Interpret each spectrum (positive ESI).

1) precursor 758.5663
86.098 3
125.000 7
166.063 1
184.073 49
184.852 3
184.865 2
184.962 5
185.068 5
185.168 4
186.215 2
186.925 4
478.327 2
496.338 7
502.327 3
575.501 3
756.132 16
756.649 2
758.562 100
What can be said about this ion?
Level 3: PC 34:2 | C42H80NO8P | [M+H]+. Retention time: 6.3 min.

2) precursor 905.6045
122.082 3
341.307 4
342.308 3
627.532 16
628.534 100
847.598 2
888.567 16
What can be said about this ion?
Not annotated. Retention time: 5.8 min.

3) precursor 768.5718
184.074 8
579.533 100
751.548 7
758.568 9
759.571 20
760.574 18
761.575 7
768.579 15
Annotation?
Lipid: PG 34:0 (C40H79O10P, [M+NH4]+). Sum composition; the individual chains are not resolved. Retention time: 6.4 min.

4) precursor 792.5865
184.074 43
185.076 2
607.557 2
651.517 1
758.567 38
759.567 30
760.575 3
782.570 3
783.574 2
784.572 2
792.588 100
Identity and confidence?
Lipid: PC O-38:6 (C46H82NO7P, [M+H]+). Only the total of carbons and double bonds is known. Retention time: 6.4 min.

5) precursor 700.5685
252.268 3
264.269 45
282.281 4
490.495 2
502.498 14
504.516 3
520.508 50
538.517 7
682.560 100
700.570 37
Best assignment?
Fragments are those of a hexosylceramide. Mass fits HexCer 18:1;O2/16:0, C40H77NO8, as [M+H]+. Retention time: 6.3 min.

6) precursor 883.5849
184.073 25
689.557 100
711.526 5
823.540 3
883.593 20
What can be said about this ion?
Unknown. Retention time: 5.7 min.

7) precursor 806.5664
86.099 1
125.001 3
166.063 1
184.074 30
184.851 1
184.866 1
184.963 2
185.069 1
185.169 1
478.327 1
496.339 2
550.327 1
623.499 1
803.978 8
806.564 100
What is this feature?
Lipid: PC 38:6 (C46H80NO8P, [M+H]+). Sum composition; the individual chains are not resolved. Retention time: 6.2 min.

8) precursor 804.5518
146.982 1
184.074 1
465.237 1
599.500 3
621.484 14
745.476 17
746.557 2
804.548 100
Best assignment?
C44H80NNaO8P+; most likely C44H80NO8P as [M+Na]+. No structure assigned. Class: Glycerophospholipids. Estimated probability 0.92. Retention time: 6.1 min.

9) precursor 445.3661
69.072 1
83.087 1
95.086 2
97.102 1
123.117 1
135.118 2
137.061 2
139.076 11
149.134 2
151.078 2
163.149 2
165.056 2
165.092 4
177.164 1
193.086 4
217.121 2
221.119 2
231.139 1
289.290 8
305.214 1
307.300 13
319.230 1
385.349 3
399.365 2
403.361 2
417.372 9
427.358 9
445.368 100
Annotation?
Ion formula C29H49O3+; adduct and structure open. Estimated probability 0.98. Retention time: 6.0 min.

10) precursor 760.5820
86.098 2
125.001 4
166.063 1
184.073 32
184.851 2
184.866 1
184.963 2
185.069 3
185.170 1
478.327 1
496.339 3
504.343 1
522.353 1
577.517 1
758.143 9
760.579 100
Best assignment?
PC 34:1, C42H82NO8P, [M+H]+; phosphatidylcholine by its class-specific fragments. Retention time: 6.8 min.

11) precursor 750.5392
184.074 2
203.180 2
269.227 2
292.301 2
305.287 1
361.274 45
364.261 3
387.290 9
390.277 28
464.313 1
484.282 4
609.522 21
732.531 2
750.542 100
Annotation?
C43H77NO7P+; most likely C43H76NO7P as [M+H]+. No structure assigned. Class: Glycerophospholipids. Estimated probability 0.99. Retention time: 6.9 min.

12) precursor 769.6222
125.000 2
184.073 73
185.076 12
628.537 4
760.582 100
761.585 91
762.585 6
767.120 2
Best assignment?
Level 4: C44H86N2O6P+. Retention time: 6.8 min.

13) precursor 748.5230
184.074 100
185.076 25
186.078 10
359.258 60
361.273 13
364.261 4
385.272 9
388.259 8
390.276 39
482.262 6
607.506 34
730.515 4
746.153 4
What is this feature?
Ion formula C43H75NO7P+; adduct and structure open. Class: Glycerophospholipids. Estimated probability 1.00. Retention time: 6.5 min.

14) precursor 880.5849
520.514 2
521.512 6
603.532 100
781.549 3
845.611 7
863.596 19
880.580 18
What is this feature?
PI 36:2, C45H83O13P, [M+NH4]+; phosphatidylinositol by its class-specific fragments. Retention time: 5.9 min.

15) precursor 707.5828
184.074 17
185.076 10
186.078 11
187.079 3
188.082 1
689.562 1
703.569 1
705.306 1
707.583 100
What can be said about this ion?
Unknown. Retention time: 5.9 min.

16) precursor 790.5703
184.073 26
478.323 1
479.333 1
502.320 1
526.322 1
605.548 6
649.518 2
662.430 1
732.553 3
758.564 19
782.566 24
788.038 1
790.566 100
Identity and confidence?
ether phosphatidylcholine; PC O-38:7; C46H80NO7P; [M+H]+. Retention time: 6.3 min.

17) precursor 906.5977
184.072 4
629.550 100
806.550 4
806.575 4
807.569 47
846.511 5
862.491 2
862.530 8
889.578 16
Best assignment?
Ion formula C47H89NO13P+; adduct and structure open. Class: Glycerophospholipids. Estimated probability 1.00. Retention time: 6.2 min.

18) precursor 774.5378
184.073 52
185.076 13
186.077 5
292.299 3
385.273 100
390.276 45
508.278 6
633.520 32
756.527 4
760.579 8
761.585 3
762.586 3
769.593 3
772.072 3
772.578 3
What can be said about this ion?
Ion formula C45H77NO7P+; adduct and structure open. Class: Glycerophospholipids. Estimated probability 1.00. Retention time: 6.8 min.

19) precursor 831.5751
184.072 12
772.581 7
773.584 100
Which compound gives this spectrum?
Unassigned. Retention time: 6.7 min.

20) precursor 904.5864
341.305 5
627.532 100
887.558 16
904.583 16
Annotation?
C47H87NO13P+; most likely C47H83O13P as [M+NH4]+. No structure assigned. Class: Glycerophospholipids. Estimated probability 0.99. Retention time: 5.9 min.

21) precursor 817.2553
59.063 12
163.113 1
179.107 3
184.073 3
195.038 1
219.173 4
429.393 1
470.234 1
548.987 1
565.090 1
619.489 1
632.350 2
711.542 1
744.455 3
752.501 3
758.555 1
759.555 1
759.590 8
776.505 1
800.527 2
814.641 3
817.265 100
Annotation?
Not annotated. Retention time: 5.6 min.

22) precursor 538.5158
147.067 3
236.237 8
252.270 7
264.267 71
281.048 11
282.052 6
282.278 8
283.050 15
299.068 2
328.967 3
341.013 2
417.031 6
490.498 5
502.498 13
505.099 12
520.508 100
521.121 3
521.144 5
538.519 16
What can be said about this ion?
Head-group and chain ions give ceramide: Cer 18:1;O2/16:0, C34H67NO3, [M+H]+. Double-bond positions are not determined. Retention time: 6.9 min.

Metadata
Sample origin: Homo sapiens
Study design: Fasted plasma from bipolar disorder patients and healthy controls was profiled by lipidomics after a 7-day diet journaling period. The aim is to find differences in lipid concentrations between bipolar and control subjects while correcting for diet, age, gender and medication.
Clinical group: healthy control
Material: fasted plasma
Method: positive mode QTOF
Dataset: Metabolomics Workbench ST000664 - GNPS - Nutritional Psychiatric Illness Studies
Keywords: Metabolomics Workbench, ST000664, MS analysis
Repository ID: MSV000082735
